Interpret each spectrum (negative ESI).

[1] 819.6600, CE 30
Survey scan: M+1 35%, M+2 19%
759.639 | 100 C43H88N2O6P- / 281.249 | 33 C18H33O2- / 168.043 | 26 C4H11NO4P- / 282.252 | 25 / 406.043 | 12
278.800 | 10 / 406.010 | 9 / 625.501 | 9 / 341.361 | 9 / 765.556 | 9
185.139 | 8
Result: sphingomyelin; SM 39:0;O2; C44H91N2O6P; [M+HCOO]-. Elutes at 823 s.

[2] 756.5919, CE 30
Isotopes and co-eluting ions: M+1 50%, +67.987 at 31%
281.249 | 100 C18H33O2- / 279.233 | 99 C18H31O2- / 492.346 | 13 C25H51NO6P- / 494.359 | 7 C25H53NO6P- / 486.527 | 6
406.116 | 6 / 544.452 | 6 C31H63NO4P- / 476.352 | 5 C25H51NO5P- / 441.252 | 5 / 523.217 | 5
216.820 | 5 / 233.006 | 5
Result: Ion C43H83NO7P-, likely [M-H]- of C43H84NO7P; structure open. Likely class: Glycerophospholipids. Elutes at 803 s.

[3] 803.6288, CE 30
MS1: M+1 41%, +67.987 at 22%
743.607 | 100 C42H84N2O6P- / 168.043 | 24 C4H11NO4P- / 279.233 | 10 C18H31O2- / 143.889 | 9 / 551.371 | 8 C28H56O8P-
372.912 | 8 / 350.424 | 8 / 446.964 | 8 / 473.276 | 7 / 244.244 | 7
294.155 | 7 / 498.492 | 7 / 89.886 | 7 / 247.002 | 7 / 443.247 | 7
480.260 | 7
Result: Level 3: SM 38:1;O2 | C43H87N2O6P | [M+HCOO]-. Elutes at 826 s.

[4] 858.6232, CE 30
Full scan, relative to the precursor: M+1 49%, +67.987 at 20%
279.233 | 100 C18H31O2- / 311.296 | 36 C20H39O2- / 281.249 | 29 C18H33O2- / 309.281 | 13 C20H37O2- / 798.607 | 7
298.864 | 6 / 262.256 | 6 C18H32N- / 418.499 | 6 / 142.924 | 6 / 261.917 | 5
160.944 | 5 / 225.090 | 5 C8H18O5P-
Result: Level 3: PC 38:2 | C46H88NO8P | [M+HCOO]-. Sum composition; the individual chains are not resolved. Elutes at 813 s.

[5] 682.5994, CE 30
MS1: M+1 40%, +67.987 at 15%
636.594 | 100 C40H78NO4- / 408.385 | 11 C26H50NO2- / 383.354 | 11 C24H47O3- / 588.574 | 8 C39H74NO2- / 309.072 | 8
552.553 | 7 C39H70N- / 164.909 | 6 / 240.234 | 6 C15H30NO- / 291.302 | 6 / 406.272 | 6
317.143 | 6 / 337.350 | 6 / 209.948 | 6 / 119.864 | 6 / 368.929 | 6
114.014 | 6 / 178.969 | 6 / 108.045 | 5 C6H6NO-
Result: The ion is C41H80NO6-. Elutes at 799 s.

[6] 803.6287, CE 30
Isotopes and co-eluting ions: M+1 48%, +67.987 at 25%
743.608 | 100 C42H84N2O6P- / 168.043 | 23 C4H11NO4P- / 280.236 | 8 / 279.234 | 7 C18H31O2- / 78.959 | 7 O3P-
425.211 | 5 / 368.303 | 5 / 270.925 | 4 / 529.677 | 4 / 381.677 | 4
495.364 | 4 / 87.035 | 4 / 277.240 | 4 / 134.900 | 4 / 152.961 | 4
84.048 | 4 / 93.034 | 4
Result: sphingomyelin; SM 38:1;O2; C43H87N2O6P; [M+HCOO]-. Elutes at 819 s.

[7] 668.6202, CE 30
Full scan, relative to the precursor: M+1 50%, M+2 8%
622.616 | 100 C40H80NO3- / 392.390 | 25 C26H50NO- / 590.589 | 15 C39H76NO2- / 478.452 | 12 / 298.346 | 11 C20H44N-
296.066 | 10 / 198.119 | 10 / 277.001 | 10 / 198.133 | 10 / 78.105 | 10
82.096 | 9
Result: The ion is C41H82NO5-. Likely class: Sphingolipids. Elutes at 806 s.

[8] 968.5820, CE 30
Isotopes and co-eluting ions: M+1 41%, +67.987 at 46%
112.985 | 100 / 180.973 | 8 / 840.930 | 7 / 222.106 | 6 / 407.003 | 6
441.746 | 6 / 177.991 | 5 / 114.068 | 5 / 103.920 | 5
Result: Unknown. Elutes at 799 s.

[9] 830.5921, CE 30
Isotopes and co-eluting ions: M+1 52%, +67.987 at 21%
279.233 | 100 C18H31O2- / 281.249 | 71 C18H33O2- / 283.264 | 23 C18H35O2- / 770.625 | 19 / 677.141 | 10
359.266 | 8 / 759.791 | 8
Result: The ion is C45H85NO10P-. Likely class: Glycerophospholipids. Elutes at 828 s.

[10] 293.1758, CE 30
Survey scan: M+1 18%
221.155 | 100 C14H21O2- / 236.105 | 62 C13H16O4-• / 220.147 | 42 C14H20O2-• / 192.116 | 4 / 218.095 | 2
Result: The ion is best explained as C17H25O4-. Elutes at 816 s.

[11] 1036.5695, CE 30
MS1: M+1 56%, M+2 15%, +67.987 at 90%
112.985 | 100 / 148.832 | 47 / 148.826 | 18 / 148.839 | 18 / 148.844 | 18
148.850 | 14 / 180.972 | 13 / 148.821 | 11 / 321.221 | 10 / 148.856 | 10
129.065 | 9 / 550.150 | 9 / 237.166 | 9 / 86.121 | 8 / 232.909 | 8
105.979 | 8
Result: No confident match or formula. Elutes at 800 s.

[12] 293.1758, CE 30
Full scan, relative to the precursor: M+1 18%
221.155 | 100 C14H21O2- / 236.105 | 63 C13H16O4-• / 220.147 | 44 C14H20O2-• / 192.116 | 4
Result: The ion is best explained as C17H25O4-. Elutes at 809 s.

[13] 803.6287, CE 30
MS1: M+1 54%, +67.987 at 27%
743.607 | 100 C42H84N2O6P- / 168.043 | 20 C4H11NO4P- / 279.232 | 5 C18H31O2- / 78.959 | 3 / 474.764 | 2
280.237 | 2 / 114.015 | 2 / 706.909 | 2
Result: SM 38:1;O2, C43H87N2O6P, [M+HCOO]-; sphingomyelin by its class-specific fragments. Elutes at 804 s.

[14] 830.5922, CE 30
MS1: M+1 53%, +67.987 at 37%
279.233 | 100 C18H31O2- / 770.629 | 76 / 281.249 | 61 C18H33O2- / 283.264 | 33 C18H35O2- / 168.043 | 18 C4H11NO4P-
301.167 | 4 C15H25O6- / 498.759 | 4 / 484.375 | 4 / 704.245 | 4 / 769.619 | 4
78.959 | 4 / 470.362 | 4 / 104.126 | 3 / 261.962 | 3 / 147.994 | 3
704.825 | 3 / 506.924 | 3
Result: Ion C45H85NO10P-, likely [M+HCOO]- of C44H84NO8P; structure open. Likely class: Glycerophospholipids. Elutes at 806 s.

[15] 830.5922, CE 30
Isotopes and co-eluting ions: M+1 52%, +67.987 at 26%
279.233 | 100 C18H31O2- / 770.628 | 61 / 281.249 | 46 C18H33O2- / 283.264 | 37 C18H35O2- / 168.043 | 16 C4H11NO4P-
769.626 | 5 / 301.167 | 4 C15H25O6- / 135.939 | 3 / 90.939 | 3 / 224.166 | 3
396.212 | 3 / 78.959 | 3 / 120.836 | 3 / 164.179 | 2
Result: Ion C45H85NO10P-, likely [M+HCOO]- of C44H84NO8P; structure open. Likely class: Glycerophospholipids. Elutes at 799 s.

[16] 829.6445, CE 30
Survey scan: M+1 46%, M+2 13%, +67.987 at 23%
769.623 | 100 C44H86N2O6P- / 168.043 | 23 C4H11NO4P- / 281.248 | 5 C18H33O2- / 78.959 | 5 O3P- / 279.233 | 4 C18H31O2-
301.166 | 4 / 282.252 | 4 / 280.236 | 3 / 177.932 | 2 / 585.043 | 2
583.624 | 2 / 472.975 | 2 / 246.898 | 2 / 494.844 | 2 / 810.268 | 2
172.792 | 2 / 195.164 | 2 / 210.205 | 2
Result: [M+HCOO]- of SM 40:2;O2, C45H89N2O6P (rule-based lipid annotation). Elutes at 808 s.

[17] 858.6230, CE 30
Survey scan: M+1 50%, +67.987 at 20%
279.233 | 100 C18H31O2- / 311.295 | 36 C20H39O2- / 281.249 | 30 C18H33O2- / 309.280 | 11 C20H37O2- / 536.376 | 8
798.605 | 6 C45H85NO8P- / 337.925 | 5 / 687.994 | 4 / 535.117 | 4 / 471.969 | 4
128.946 | 4 / 148.104 | 4 / 247.081 | 4 C10H15O7- / 256.273 | 4 / 258.789 | 4
236.800 | 4
Result: [M+HCOO]- of PC 18:2_20:0, C46H88NO8P (rule-based lipid annotation). Elutes at 806 s.

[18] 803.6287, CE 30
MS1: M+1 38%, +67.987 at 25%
743.608 | 100 C42H84N2O6P- / 168.043 | 20 C4H11NO4P- / 279.233 | 7 C18H31O2- / 743.534 | 6 / 280.236 | 5
78.959 | 5 O3P- / 740.857 | 4 / 405.735 | 3 / 230.043 | 3 / 359.723 | 3
151.134 | 3 / 318.935 | 3 / 106.899 | 3 / 191.024 | 2 / 79.032 | 2
75.017 | 2
Result: Level 3: SM 38:1;O2 | C43H87N2O6P | [M+HCOO]-. Elutes at 812 s.

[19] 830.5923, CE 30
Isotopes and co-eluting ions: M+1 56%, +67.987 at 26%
279.233 | 100 C18H31O2- / 770.630 | 66 / 281.249 | 63 C18H33O2- / 283.264 | 30 C18H35O2- / 168.043 | 18 C4H11NO4P-
503.787 | 6 / 406.655 | 5 / 315.265 | 5 / 445.212 | 5 C25H34O5P- / 148.050 | 5
Result: Ion C45H85NO10P-, likely [M+HCOO]- of C44H84NO8P; structure open. Likely class: Glycerophospholipids. Elutes at 813 s.

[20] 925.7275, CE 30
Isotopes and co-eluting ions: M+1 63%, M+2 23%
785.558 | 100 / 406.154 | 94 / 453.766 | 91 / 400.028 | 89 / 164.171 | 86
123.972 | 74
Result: Unknown. Elutes at 823 s.

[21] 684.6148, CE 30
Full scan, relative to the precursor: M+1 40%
638.609 | 100 C40H80NO4- / 272.259 | 7 C16H34NO2- / 408.385 | 5 C26H50NO2- / 620.599 | 4 C40H78NO3- / 240.233 | 4
337.347 | 4 / 383.353 | 3
Result: The ion is C41H82NO6-. Likely class: Sphingolipids. Elutes at 800 s.

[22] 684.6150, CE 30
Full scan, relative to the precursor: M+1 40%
638.610 | 100 C40H80NO4- / 272.260 | 8 C16H34NO2- / 337.348 | 4 / 200.203 | 3 / 84.866 | 3
579.024 | 3 / 632.085 | 3 / 103.974 | 2
Result: The ion is C41H82NO6-. Likely class: Sphingolipids. Elutes at 808 s.

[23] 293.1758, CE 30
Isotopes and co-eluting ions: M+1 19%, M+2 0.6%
221.155 | 100 C14H21O2- / 236.105 | 66 C13H16O4-• / 220.147 | 47 C14H20O2-• / 192.115 | 5 / 218.095 | 3
Result: Precursor ion composition C17H25O4-; no structure assigned. Elutes at 823 s.

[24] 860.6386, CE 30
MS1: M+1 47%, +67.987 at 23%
281.249 | 100 C18H33O2- / 311.296 | 39 C20H39O2- / 283.264 | 15 C18H35O2- / 309.280 | 15 C20H37O2- / 248.961 | 9
800.620 | 7 C45H87NO8P- / 316.947 | 6 / 112.985 | 5 / 180.972 | 3 / 536.374 | 3
168.043 | 3 / 279.233 | 3 / 240.209 | 2 / 514.785 | 2 / 255.233 | 2
482.710 | 2 / 179.181 | 2
Result: Lipid: PC 38:1 (C46H90NO8P, [M+HCOO]-). Elutes at 819 s.

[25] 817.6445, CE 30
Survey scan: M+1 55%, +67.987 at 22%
757.624 | 100 C43H86N2O6P- / 168.043 | 18 C4H11NO4P- / 279.234 | 10 C18H31O2- / 281.250 | 9 C18H33O2- / 601.492 | 7
280.237 | 7 / 500.846 | 6 / 656.704 | 5 / 152.859 | 5
Result: SM 39:1;O2, C44H89N2O6P, [M+HCOO]-; sphingomyelin by its class-specific fragments. Elutes at 803 s.

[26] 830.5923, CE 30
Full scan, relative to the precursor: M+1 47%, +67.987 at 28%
279.233 | 100 C18H31O2- / 281.249 | 71 C18H33O2- / 770.628 | 39 / 283.264 | 22 C18H35O2- / 168.043 | 15 C4H11NO4P-
410.260 | 8 / 508.339 | 7 C25H51NO7P- / 488.594 | 6 / 809.500 | 6 / 349.871 | 6
783.872 | 6 / 394.773 | 6 / 246.289 | 6 / 75.091 | 5 / 532.950 | 5
187.994 | 5 / 166.065 | 5 C12H8N-
Result: Ion C45H85NO10P-, likely [M+HCOO]- of C44H84NO8P; structure open. Likely class: Glycerophospholipids. Elutes at 820 s.

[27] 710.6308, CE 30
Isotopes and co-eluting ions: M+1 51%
664.625 | 100 C42H82NO4- / 408.385 | 11 C26H50NO2- / 255.233 | 8 C16H31O2- / 267.233 | 6 C17H31O2- / 572.626 | 5
96.034 | 5 / 476.306 | 5 / 244.262 | 5 / 612.424 | 5 / 84.875 | 5
151.037 | 4
Result: The ion is C43H84NO6-. Elutes at 808 s.

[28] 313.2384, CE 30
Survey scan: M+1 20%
313.238 | 100 C18H33O4- precursor / 201.113 | 48 C10H17O4- / 183.139 | 35 C11H19O2- / 75.008 | 19 C2H3O3- / 255.233 | 17 C16H31O2-
171.103 | 15 C9H15O3- / 295.228 | 14 C18H31O3- / 129.092 | 12 C7H13O2- / 277.217 | 12 C18H29O2- / 251.857 | 9
165.031 | 8 / 138.143 | 7 / 226.833 | 7
Result: The ion is C18H33O4-. Likely class: Fatty Acyls. Possibly formed in the source. Elutes at 820 s.

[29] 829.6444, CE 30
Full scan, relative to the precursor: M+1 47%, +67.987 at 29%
769.624 | 100 C44H86N2O6P- / 168.043 | 21 C4H11NO4P- / 281.249 | 18 C18H33O2- / 282.252 | 13 / 279.233 | 13 C18H31O2-
186.836 | 5 / 418.288 | 5 / 112.090 | 5 / 564.962 | 5 / 405.867 | 5
343.786 | 5 / 424.046 | 4 / 85.980 | 4 / 239.270 | 4
Result: Level 3: SM 40:2;O2 | C45H89N2O6P | [M+HCOO]-. Elutes at 815 s.

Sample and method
Organism: Helicoverpa armigera
MS platform: Thermo Fusion Tribrid Orbitrap
Preparation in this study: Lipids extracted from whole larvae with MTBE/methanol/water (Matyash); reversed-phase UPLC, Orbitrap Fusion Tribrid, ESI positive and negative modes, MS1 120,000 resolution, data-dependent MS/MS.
This injection: medium: artificial diet; time: late response (48 h); method: negative mode; treatment: artificial diet (control); material: whole larvae
Study: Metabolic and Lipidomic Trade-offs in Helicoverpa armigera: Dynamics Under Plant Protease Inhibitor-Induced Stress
